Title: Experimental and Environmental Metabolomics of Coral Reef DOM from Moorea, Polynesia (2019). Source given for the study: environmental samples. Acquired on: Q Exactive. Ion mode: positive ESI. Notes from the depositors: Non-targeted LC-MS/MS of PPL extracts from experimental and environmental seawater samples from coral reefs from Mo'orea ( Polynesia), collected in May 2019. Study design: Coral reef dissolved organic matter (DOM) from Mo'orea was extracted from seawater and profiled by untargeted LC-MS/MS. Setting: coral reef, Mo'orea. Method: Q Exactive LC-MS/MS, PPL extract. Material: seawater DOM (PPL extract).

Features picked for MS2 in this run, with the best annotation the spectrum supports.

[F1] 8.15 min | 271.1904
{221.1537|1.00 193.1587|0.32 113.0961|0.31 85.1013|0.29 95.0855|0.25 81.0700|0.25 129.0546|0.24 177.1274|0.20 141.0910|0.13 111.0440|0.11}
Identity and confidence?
Ion C15H27O4+, likely [M+H]+ of C15H26O4; structure open. (p = 0.86).
Annotated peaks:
  221.1537 C14H21O2+
  193.1587 C13H21O+
  177.1274 C12H17O+
  141.0910 C8H13O2+
  129.0546 C6H9O3+
  113.0961 C7H13O+
  111.0440 C6H7O2+
  95.0855 C7H11+
  85.1013 C6H13+
  81.0700 C6H9+

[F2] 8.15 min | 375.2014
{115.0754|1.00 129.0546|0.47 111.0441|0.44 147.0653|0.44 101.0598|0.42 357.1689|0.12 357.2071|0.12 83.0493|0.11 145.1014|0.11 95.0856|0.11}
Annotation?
Ion C18H31O8+, likely [M+H]+ of C18H30O8; structure open. (p = 0.95).
Annotated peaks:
  147.0653 C6H11O4+
  145.1014 C11H13+
  129.0546 C6H9O3+
  115.0754 C6H11O2+
  111.0441 C6H7O2+
  101.0598 C5H9O2+
  95.0856 C7H11+
  83.0493 C5H7O+

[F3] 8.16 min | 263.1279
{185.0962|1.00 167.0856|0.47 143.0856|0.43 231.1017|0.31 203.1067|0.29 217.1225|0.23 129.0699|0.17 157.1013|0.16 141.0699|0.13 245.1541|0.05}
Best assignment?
The ion is C15H19O4+. (p = 1.00).
Annotated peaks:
  231.1017 C14H15O3+
  217.1225 C14H17O2+
  203.1067 C13H15O2+
  185.0962 C13H13O+
  167.0856 C13H11+
  157.1013 C12H13+
  143.0856 C11H11+
  141.0699 C11H9+
  129.0699 C10H9+
